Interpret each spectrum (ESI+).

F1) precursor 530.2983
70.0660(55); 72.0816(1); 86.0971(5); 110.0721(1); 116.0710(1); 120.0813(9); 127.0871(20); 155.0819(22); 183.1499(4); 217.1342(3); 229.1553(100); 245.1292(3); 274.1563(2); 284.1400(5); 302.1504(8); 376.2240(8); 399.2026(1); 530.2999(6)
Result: C27H40N5O6+; most likely C27H39N5O6 as [M+H]+. No structure assigned. Class: Polypeptides. RT = 10.3 min.
Possible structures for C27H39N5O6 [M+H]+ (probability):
- CCC(C)C(NC(=O)C1CCCN1C(=O)C(Cc1ccccc1)NC(=O)C1CCCN1C(=O)CN)C(=O)O, p=0.49
- CC(C)CC(NC(=O)C1CCCN1C(=O)C(Cc1ccccc1)NC(=O)C1CCCN1C(=O)CN)C(=O)O, p=0.21
- something else, p=0.30
Fragment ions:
- 70.0660: C4H8N+
- 86.0971: C5H12N+
- 120.0813: C8H10N+
- 127.0871: C6H11N2O+
- 155.0819: C7H11N2O2+
- 229.1553: C11H21N2O3+
- 284.1400: C16H18N3O2+
- 302.1504: C16H20N3O3+
- 376.2240: C20H30N3O4+ loss of C7H10N2O2
- 530.2999: C27H40N5O6+ precursor

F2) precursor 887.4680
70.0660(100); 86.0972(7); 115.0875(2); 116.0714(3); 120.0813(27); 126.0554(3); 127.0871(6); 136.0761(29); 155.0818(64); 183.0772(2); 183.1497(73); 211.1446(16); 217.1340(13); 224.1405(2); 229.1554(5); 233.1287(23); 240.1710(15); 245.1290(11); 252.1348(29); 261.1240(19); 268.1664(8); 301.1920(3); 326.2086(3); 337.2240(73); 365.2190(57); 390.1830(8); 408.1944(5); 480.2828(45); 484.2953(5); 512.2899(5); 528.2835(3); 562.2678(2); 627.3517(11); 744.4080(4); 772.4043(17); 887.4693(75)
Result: C46H63N8O10+; most likely C46H62N8O10 as [M+H]+. No structure assigned. Class: Carboxylic acids and derivatives. RT = 10.4 min.
Possible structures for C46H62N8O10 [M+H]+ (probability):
- CCC(C)C(NC(=O)C1CCCN1C(=O)CNC(=O)C1CCCN1C(=O)C(Cc1ccccc1)NC(=O)C1CCCN1C(=O)C(N)Cc1ccc(O)cc1)C(=O)N1CCCC1C(=O)O, p=0.49
- CC(C)CC(NC(=O)C1CCCN1C(=O)CNC(=O)C1CCCN1C(=O)C(Cc1ccccc1)NC(=O)C1CCCN1C(=O)C(N)Cc1ccc(O)cc1)C(=O)N1CCCC1C(=O)O (in silico), p=0.04
- something else, p=0.47
Fragment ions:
- 70.0660: C4H8N+
- 86.0972: C5H12N+
- 120.0813: C8H10N+
- 127.0871: C6H11N2O+
- 136.0761: C8H10NO+
- 155.0818: C7H11N2O2+
- 183.1497: C10H19N2O+
- 211.1446: C11H19N2O2+
- 217.1340: C13H17N2O+
- 229.1554: C11H21N2O3+
- 233.1287: C13H17N2O2+
- 240.1710: C12H22N3O2+
- 245.1290: C14H17N2O2+
- 252.1348: C12H18N3O3+
- 261.1240: C14H17N2O3+
- 268.1664: C13H22N3O3+
- 390.1830: C23H24N3O3+
- 627.3517: C32H47N6O7+
- 772.4043: C41H54N7O8+ loss of C5H9NO2
- 887.4693: C46H63N8O10+ precursor

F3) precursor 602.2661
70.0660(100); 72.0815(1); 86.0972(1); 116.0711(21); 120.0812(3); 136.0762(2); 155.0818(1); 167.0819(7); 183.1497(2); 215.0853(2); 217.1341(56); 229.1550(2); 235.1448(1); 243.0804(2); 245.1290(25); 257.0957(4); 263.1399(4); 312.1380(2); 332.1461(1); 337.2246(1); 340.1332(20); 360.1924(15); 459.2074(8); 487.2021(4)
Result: C29H40N5O7S+; most likely C29H39N5O7S as [M+H]+. No structure assigned. RT = 10.6 min.
Possible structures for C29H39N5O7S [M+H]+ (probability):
- CSCCC(NC(=O)C1CCC(=O)N1)C(=O)N1CCCC1C(=O)NC(Cc1ccccc1)C(=O)N1CCCC1C(=O)O (in silico), p=0.21
- something else, p=0.79
Fragment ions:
- 70.0660: C4H8N+
- 116.0711: C5H10NO2+
- 167.0819: C8H11N2O2+
- 217.1341: C13H17N2O+
- 245.1290: C14H17N2O2+
- 263.1399: C14H19N2O3+
- 340.1332: C15H22N3O4S+
- 459.2074: C23H31N4O4S+ loss of C6H9NO3

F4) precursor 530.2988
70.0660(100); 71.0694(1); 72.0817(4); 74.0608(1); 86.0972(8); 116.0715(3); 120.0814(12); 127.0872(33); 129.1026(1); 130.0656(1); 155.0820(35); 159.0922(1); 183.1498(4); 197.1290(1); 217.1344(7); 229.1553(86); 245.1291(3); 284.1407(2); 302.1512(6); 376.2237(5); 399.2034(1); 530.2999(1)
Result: C27H40N5O6+; most likely C27H39N5O6 as [M+H]+. No structure assigned. RT = 10.8 min.
Possible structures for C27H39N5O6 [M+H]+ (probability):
- CCC(C)C(NC(=O)C1CCCN1C(=O)C(Cc1ccccc1)NC(=O)C1CCCN1C(=O)CN)C(=O)O, p=0.49
- CC(C)CC(NC(=O)C1CCCN1C(=O)C(Cc1ccccc1)NC(=O)C1CCCN1C(=O)CN)C(=O)O, p=0.21
- something else, p=0.30
Fragment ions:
- 70.0660: C4H8N+
- 72.0817: C4H10N+
- 86.0972: C5H12N+
- 120.0814: C8H10N+
- 127.0872: C6H11N2O+
- 155.0820: C7H11N2O2+
- 217.1344: C13H17N2O+
- 229.1553: C11H21N2O3+
- 302.1512: C16H20N3O3+
- 376.2237: C20H30N3O4+ loss of C7H10N2O2
- 530.2999: C27H40N5O6+ precursor

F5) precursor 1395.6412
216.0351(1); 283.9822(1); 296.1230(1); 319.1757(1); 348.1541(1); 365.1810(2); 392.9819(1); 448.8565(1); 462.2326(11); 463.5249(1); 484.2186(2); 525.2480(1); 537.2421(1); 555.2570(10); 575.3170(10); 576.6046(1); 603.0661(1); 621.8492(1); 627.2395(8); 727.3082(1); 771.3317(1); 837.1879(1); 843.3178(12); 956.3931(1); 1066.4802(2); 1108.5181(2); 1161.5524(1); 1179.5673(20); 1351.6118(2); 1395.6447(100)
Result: No confident match or formula. RT = 10.8 min

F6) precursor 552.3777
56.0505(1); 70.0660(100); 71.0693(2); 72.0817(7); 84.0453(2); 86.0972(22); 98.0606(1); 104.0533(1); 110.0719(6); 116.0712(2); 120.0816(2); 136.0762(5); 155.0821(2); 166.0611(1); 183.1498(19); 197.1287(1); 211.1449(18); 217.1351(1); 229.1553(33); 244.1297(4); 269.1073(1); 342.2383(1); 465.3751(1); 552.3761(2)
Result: Composition C28H50N5O6+; not identified further. RT = 10.9 min.
Fragment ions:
- 70.0660: C4H8N+
- 72.0817: C4H10N+
- 86.0972: C5H12N+
- 110.0719: C5H8N3+
- 136.0762: C8H10NO+
- 183.1498: C10H19N2O+
- 211.1449: C11H19N2O2+
- 229.1553: C11H21N2O3+
- 244.1297: C10H18N3O4+
- 552.3761: C28H50N5O6+ precursor

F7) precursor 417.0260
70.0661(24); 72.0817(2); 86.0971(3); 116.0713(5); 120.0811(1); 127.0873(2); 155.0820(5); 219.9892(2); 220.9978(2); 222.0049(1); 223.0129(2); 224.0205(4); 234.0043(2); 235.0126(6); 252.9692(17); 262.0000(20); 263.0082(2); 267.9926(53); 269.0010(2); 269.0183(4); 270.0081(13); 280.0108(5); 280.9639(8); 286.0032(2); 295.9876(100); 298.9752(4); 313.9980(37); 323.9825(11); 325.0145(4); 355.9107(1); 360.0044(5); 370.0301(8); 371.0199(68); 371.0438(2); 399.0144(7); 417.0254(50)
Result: Unassigned. RT = 10.9 min

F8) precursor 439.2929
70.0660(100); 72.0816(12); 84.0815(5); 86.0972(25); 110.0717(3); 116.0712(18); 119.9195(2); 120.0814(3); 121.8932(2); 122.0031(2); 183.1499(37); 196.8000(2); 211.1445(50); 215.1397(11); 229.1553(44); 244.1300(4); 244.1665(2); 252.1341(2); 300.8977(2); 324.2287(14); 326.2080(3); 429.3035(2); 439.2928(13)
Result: C22H39N4O5+; most likely C22H38N4O5 as [M+H]+. No structure assigned. Class: Polypeptides. RT = 11.0 min.
Possible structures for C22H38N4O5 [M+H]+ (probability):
- CC(C)CC(N)C(=O)N1CCCC1C(=O)N1CCCC1C(=O)NC(CC(C)C)C(=O)O, p=0.04
- CCC(C)C(NC(=O)C1CCCN1C(=O)C1CCCN1C(=O)C(N)CC(C)C)C(=O)O (in silico), p=0.04
- CCC(C)C(N)C(=O)N1CCCC1C(=O)N1CCCC1C(=O)NC(C(=O)O)C(C)CC (in silico), p=0.03
- CCC(C)C(N)C(=O)N1CCCC1C(=O)N1CCCC1C(=O)NC(CC(C)C)C(=O)O (in silico), p=0.03
- something else, p=0.86
Fragment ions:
- 70.0660: C4H8N+
- 72.0816: C4H10N+
- 84.0815: C5H10N+
- 86.0972: C5H12N+
- 116.0712: C5H10NO2+
- 183.1499: C10H19N2O+
- 211.1445: C11H19N2O2+
- 215.1397: C10H19N2O3+
- 229.1553: C11H21N2O3+
- 324.2287: C17H30N3O3+ loss of C5H9NO2
- 439.2928: C22H39N4O5+ precursor

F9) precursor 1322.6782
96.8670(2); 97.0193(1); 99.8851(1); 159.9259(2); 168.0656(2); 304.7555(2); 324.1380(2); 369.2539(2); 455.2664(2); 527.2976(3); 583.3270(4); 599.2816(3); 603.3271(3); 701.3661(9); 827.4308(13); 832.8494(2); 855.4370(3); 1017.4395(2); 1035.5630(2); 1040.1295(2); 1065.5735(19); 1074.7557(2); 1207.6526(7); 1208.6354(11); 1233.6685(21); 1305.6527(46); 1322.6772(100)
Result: Not annotated. RT = 11.2 min

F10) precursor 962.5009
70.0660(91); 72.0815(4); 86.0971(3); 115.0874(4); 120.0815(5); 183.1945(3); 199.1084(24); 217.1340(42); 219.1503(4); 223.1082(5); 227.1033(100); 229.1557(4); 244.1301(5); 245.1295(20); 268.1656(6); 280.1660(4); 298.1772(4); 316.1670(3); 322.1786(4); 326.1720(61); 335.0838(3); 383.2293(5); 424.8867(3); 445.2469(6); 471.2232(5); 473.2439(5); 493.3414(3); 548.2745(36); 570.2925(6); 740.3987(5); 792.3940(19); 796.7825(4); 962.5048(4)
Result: C48H68N9O12+; most likely C48H67N9O12 as [M+H]+. No structure assigned. Class: Carboxylic acids and derivatives. RT = 11.2 min.
Fragment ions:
- 70.0660: C4H8N+
- 72.0815: C4H10N+
- 115.0874: C5H11N2O+
- 120.0815: C8H10N+
- 199.1084: C9H15N2O3+
- 217.1340: C13H17N2O+
- 219.1503: C13H19N2O+
- 223.1082: C11H15N2O3+
- 227.1033: C10H15N2O4+
- 229.1557: C11H21N2O3+
- 244.1301: C10H18N3O4+
- 245.1295: C14H17N2O2+
- 326.1720: C15H24N3O5+
- 471.2232: C23H35O10+
- 962.5048: C48H68N9O12+ precursor

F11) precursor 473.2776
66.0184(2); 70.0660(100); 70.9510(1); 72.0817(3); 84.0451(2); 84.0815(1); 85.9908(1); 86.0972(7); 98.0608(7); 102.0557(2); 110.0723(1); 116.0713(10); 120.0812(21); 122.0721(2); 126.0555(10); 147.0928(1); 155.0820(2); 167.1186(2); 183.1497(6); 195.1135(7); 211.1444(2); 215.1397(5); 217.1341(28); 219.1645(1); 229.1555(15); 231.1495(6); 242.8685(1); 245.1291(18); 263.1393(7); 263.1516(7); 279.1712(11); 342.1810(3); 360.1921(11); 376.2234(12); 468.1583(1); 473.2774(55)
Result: C25H37N4O5+; most likely C25H36N4O5 as [M+H]+. No structure assigned. RT = 11.3 min.
Possible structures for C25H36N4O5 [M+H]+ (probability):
- CC(C)CC(NC(=O)C(Cc1ccccc1)NC(=O)C1CCCN1C(=O)C1CCCN1)C(=O)O (in silico), p=0.16
- CCC(C)C(NC(=O)C(Cc1ccccc1)NC(=O)C1CCCN1C(=O)C1CCCN1)C(=O)O (in silico), p=0.07
- something else, p=0.77
Fragment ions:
- 70.0660: C4H8N+
- 86.0972: C5H12N+
- 98.0608: C5H8NO+
- 116.0713: C5H10NO2+
- 120.0812: C8H10N+
- 126.0555: C6H8NO2+
- 183.1497: C10H19N2O+
- 195.1135: C10H15N2O2+
- 215.1397: C10H19N2O3+
- 217.1341: C13H17N2O+
- 229.1555: C11H21N2O3+
- 231.1495: C14H19N2O+
- 245.1291: C14H17N2O2+
- 263.1393: C14H19N2O3+
- 263.1516: C13H19N4O2+
- 279.1712: C15H23N2O3+ loss of C10H14N2O2
- 360.1921: C19H26N3O4+ loss of C6H11NO
- 376.2234: C20H30N3O4+ loss of C5H7NO
- 473.2774: C25H37N4O5+ precursor

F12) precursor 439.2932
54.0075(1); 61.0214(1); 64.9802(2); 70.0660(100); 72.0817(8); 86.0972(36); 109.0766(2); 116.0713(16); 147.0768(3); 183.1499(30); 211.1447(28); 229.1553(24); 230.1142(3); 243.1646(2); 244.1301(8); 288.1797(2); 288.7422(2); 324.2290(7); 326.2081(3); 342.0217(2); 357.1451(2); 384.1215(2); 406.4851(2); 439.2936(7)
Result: C22H39N4O5+; most likely C22H38N4O5 as [M+H]+. No structure assigned. RT = 11.4 min.
Possible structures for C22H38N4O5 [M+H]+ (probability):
- CC(C)CC(N)C(=O)N1CCCC1C(=O)N1CCCC1C(=O)NC(CC(C)C)C(=O)O, p=0.04
- CCC(C)C(NC(=O)C1CCCN1C(=O)C1CCCN1C(=O)C(N)CC(C)C)C(=O)O (in silico), p=0.04
- CCC(C)C(N)C(=O)N1CCCC1C(=O)N1CCCC1C(=O)NC(C(=O)O)C(C)CC (in silico), p=0.03
- CCC(C)C(N)C(=O)N1CCCC1C(=O)N1CCCC1C(=O)NC(CC(C)C)C(=O)O (in silico), p=0.03
- something else, p=0.86
Fragment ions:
- 70.0660: C4H8N+
- 72.0817: C4H10N+
- 86.0972: C5H12N+
- 116.0713: C5H10NO2+
- 183.1499: C10H19N2O+
- 211.1447: C11H19N2O2+
- 229.1553: C11H21N2O3+
- 244.1301: C10H18N3O4+ loss of C12H21NO
- 324.2290: C17H30N3O3+ loss of C5H9NO2
- 439.2936: C22H39N4O5+ precursor

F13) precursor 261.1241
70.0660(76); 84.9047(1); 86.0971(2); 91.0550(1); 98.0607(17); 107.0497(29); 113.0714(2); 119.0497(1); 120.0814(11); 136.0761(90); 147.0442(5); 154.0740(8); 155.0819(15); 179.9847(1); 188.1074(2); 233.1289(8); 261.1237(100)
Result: [M+H]+, C14H16N2O3, O=C1C(Cc2ccc(O)cc2)N=C(O)C2CCCN12, cyclo(tyrosyl-prolyl) [level 2]. RT = 11.6 min.
Fragment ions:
- 70.0660: C4H8N+ pyrrolinium (proline/pyrrolidine immonium)
- 98.0607: C5H8NO+ loss of C9H9NO2
- 107.0497: C7H7O+ hydroxybenzyl
- 113.0714: C5H9N2O+ loss of C9H8O2
- 119.0497: C8H7O+ loss of C6H10N2O2
- 136.0761: C8H10NO+ tyrosine immonium
- 147.0442: C9H7O2+ loss of C5H10N2O
- 155.0819: C7H11N2O2+ (*C1N=C(O)C2CCCN2C1=O)
- 188.1074: C12H14NO+ loss of C2H3NO2
- 233.1289: C13H17N2O2+ loss of CO
- 261.1237: C14H17N2O3+ precursor

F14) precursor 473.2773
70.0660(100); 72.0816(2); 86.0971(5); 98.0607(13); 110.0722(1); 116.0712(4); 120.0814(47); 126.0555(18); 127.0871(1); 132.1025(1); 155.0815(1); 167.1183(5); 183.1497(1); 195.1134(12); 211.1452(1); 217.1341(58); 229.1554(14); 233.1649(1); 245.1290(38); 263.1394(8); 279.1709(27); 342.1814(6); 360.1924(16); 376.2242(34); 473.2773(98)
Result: C25H37N4O5+; most likely C25H36N4O5 as [M+H]+. No structure assigned. RT = 11.6 min.
Possible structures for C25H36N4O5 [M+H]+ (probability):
- CC(C)CC(NC(=O)C(Cc1ccccc1)NC(=O)C1CCCN1C(=O)C1CCCN1)C(=O)O (in silico), p=0.16
- CCC(C)C(NC(=O)C(Cc1ccccc1)NC(=O)C1CCCN1C(=O)C1CCCN1)C(=O)O (in silico), p=0.07
- something else, p=0.77
Fragment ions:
- 70.0660: C4H8N+
- 86.0971: C5H12N+
- 98.0607: C5H8NO+
- 116.0712: C5H10NO2+
- 120.0814: C8H10N+
- 126.0555: C6H8NO2+
- 167.1183: C9H15N2O+
- 195.1134: C10H15N2O2+
- 217.1341: C13H17N2O+
- 229.1554: C11H21N2O3+
- 245.1290: C14H17N2O2+
- 263.1394: C14H19N2O3+
- 279.1709: C15H23N2O3+ loss of C10H14N2O2
- 342.1814: C19H24N3O3+ loss of C6H13NO2
- 360.1924: C19H26N3O4+ loss of C6H11NO
- 376.2242: C20H30N3O4+ loss of C5H7NO
- 473.2773: C25H37N4O5+ precursor

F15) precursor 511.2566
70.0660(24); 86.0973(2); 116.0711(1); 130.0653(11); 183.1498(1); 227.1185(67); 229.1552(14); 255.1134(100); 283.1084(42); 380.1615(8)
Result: C27H35N4O6+; most likely C27H34N4O6 as [M+H]+. No structure assigned. RT = 11.7 min.
Fragment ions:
- 70.0660: C4H8N+
- 130.0653: C9H8N+
- 227.1185: C14H15N2O+
- 229.1552: C11H21N2O3+
- 255.1134: C15H15N2O2+
- 283.1084: C16H15N2O3+
- 380.1615: C21H22N3O4+ loss of C6H13NO2

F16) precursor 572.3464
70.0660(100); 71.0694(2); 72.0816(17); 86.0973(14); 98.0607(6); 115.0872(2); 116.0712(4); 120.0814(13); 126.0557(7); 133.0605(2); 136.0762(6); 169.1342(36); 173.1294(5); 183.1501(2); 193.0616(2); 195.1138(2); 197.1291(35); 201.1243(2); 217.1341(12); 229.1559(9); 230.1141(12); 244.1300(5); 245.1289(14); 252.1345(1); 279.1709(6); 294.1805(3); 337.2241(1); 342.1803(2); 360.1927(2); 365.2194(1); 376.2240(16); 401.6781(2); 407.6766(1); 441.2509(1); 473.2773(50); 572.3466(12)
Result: C30H46N5O6+; most likely C30H45N5O6 as [M+H]+. No structure assigned. Class: Polypeptides. RT = 11.8 min.
Possible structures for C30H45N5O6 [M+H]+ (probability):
- CC(C)CC(NC(=O)C(Cc1ccccc1)NC(=O)C1CCCN1C(=O)C1CCCN1C(=O)C(N)C(C)C)C(=O)O, p=0.60
- something else, p=0.40
Fragment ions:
- 70.0660: C4H8N+
- 72.0816: C4H10N+
- 86.0973: C5H12N+
- 98.0607: C5H8NO+
- 120.0814: C8H10N+
- 126.0557: C6H8NO2+
- 136.0762: C8H10NO+
- 169.1342: C9H17N2O+
- 173.1294: C8H17N2O2+
- 197.1291: C10H17N2O2+
- 217.1341: C13H17N2O+
- 229.1559: C11H21N2O3+
- 230.1141: C9H16N3O4+
- 244.1300: C10H18N3O4+
- 245.1289: C14H17N2O2+
- 279.1709: C15H23N2O3+
- 376.2240: C20H30N3O4+ loss of C10H16N2O2
- 473.2773: C25H37N4O5+ loss of C5H9NO
- 572.3466: C30H46N5O6+ precursor

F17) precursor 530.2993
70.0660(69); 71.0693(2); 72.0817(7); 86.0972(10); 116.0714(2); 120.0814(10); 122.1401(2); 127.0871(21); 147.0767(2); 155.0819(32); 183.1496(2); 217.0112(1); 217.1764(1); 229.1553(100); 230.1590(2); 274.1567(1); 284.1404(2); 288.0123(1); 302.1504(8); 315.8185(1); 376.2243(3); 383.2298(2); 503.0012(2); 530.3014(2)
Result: C27H40N5O6+; most likely C27H39N5O6 as [M+H]+. No structure assigned. Class: Polypeptides. RT = 11.8 min.
Possible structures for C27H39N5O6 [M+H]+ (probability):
- CCC(C)C(NC(=O)C1CCCN1C(=O)C(Cc1ccccc1)NC(=O)C1CCCN1C(=O)CN)C(=O)O, p=0.49
- CC(C)CC(NC(=O)C1CCCN1C(=O)C(Cc1ccccc1)NC(=O)C1CCCN1C(=O)CN)C(=O)O, p=0.21
- something else, p=0.30
Fragment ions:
- 70.0660: C4H8N+
- 72.0817: C4H10N+
- 86.0972: C5H12N+
- 120.0814: C8H10N+
- 127.0871: C6H11N2O+
- 155.0819: C7H11N2O2+
- 229.1553: C11H21N2O3+
- 302.1504: C16H20N3O3+
- 530.3014: C27H40N5O6+ precursor

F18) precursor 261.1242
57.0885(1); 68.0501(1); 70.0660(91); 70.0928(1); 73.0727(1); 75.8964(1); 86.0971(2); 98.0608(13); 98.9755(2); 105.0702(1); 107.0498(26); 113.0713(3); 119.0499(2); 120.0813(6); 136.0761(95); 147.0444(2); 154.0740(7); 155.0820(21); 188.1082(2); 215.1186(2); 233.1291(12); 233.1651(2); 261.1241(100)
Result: Neutral formula C14H16N2O3 ([M+H]+); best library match cyclo(tyrosyl-prolyl), SMILES O=C1C(Cc2ccc(O)cc2)N=C(O)C2CCCN12. RT = 12.0 min.
Fragment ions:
- 70.0660: C4H8N+ pyrrolinium (proline/pyrrolidine immonium)
- 98.0608: C5H8NO+ loss of C9H9NO2
- 107.0498: C7H7O+ hydroxybenzyl
- 113.0713: C5H9N2O+ loss of C9H8O2
- 119.0499: C8H7O+ loss of C6H10N2O2
- 136.0761: C8H10NO+ tyrosine immonium
- 147.0444: C9H7O2+ loss of C5H10N2O
- 155.0820: C7H11N2O2+ (*C1N=C(O)C2CCCN2C1=O)
- 188.1082: C12H14NO+ loss of C2H3NO2
- 233.1291: C13H17N2O2+ loss of CO
- 261.1241: C14H17N2O3+ precursor

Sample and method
Species: Pseudomonas putida
Acquired on: Q Exactive
Study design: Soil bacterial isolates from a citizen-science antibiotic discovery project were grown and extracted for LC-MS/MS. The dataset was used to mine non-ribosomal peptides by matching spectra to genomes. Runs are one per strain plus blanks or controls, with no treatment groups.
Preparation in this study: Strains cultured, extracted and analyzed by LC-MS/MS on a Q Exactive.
Run details: strain: 16YSM-E48
Title: Tiny Earth JGI strains Batch 1
Tags: Tiny Earth, JGI, Antibiotic Discovery
